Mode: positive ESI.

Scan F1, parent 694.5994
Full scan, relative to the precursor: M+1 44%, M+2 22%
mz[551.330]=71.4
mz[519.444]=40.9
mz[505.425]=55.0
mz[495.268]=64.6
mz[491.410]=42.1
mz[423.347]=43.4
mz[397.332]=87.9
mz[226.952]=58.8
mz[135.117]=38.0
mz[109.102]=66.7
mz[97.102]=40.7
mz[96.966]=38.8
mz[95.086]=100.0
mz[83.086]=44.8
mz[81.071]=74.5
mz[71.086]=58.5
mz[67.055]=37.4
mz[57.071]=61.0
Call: triacylglycerol; TG 39:2; C42H76O6; [M+NH4]+. It comes off at 14.3 min. Energy setting: 27.5.
Assigned peaks: 57.071: C4H9+ | 67.055: C5H7+ | 71.086: C5H11+ | 81.071: C6H9+ | 83.086: C6H11+ | 95.086: C7H11+ | 97.102: C7H13+ | 109.102: C8H13+ | 397.332: C24H45O4+ | 491.410: C31H55O4+ | 519.444: C33H59O4+

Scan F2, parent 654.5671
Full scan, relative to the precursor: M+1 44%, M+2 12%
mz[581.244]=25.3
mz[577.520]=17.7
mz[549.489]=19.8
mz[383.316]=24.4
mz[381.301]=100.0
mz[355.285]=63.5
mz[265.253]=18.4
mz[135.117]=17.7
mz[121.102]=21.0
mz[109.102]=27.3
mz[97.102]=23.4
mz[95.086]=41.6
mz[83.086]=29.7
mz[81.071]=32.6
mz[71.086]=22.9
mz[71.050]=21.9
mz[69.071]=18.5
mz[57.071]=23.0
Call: Likely formula C39H72O6 ([M+NH4]+, ion C39H76NO6+). Class: Glycerolipids. It comes off at 14.3 min. Energy setting: 27.5.
Assigned peaks: 57.071: C4H9+ | 69.071: C5H9+ | 71.050: C4H7O+ | 71.086: C5H11+ | 81.071: C6H9+ | 83.086: C6H11+ | 95.086: C7H11+ | 97.102: C7H13+ | 109.102: C8H13+ | 265.253: C18H33O+ | 355.285: C21H39O4+ | 381.301: C23H41O4+ | 383.316: C23H43O4+ | 549.489: C35H65O4+ | 577.520: C37H69O4+ (loss of C2H7NO2)

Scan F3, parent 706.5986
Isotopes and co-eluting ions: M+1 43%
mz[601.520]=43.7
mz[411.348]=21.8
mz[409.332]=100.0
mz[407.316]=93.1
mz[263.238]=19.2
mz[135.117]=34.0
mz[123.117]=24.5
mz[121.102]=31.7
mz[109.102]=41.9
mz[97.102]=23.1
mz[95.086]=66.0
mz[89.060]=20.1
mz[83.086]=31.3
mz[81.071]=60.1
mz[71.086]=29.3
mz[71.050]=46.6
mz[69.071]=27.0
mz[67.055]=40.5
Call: triacylglycerol; TG 40:3; C43H76O6; [M+NH4]+. It comes off at 14.3 min. Energy setting: 27.5.
Assigned peaks: 67.055: C5H7+ | 69.071: C5H9+ | 71.050: C4H7O+ | 71.086: C5H11+ | 81.071: C6H9+ | 83.086: C6H11+ | 95.086: C7H11+ | 97.102: C7H13+ | 109.102: C8H13+ | 263.238: C18H31O+ | 407.316: C25H43O4+ | 409.332: C25H45O4+ | 411.348: C25H47O4+ | 601.520: C39H69O4+

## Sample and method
Species: Homo sapiens
MS platform: Thermo Q Exactive Orbitrap
Preparation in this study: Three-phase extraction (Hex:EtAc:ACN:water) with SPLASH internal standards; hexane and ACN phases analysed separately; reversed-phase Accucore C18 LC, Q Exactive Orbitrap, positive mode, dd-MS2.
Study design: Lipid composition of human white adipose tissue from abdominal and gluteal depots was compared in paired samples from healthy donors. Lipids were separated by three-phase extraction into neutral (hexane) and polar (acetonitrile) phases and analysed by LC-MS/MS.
Sample metadata: extract: hexane phase (neutral lipids); material: adipose tissue; clinical group: healthy; sample source: Gluteal WAT
Study: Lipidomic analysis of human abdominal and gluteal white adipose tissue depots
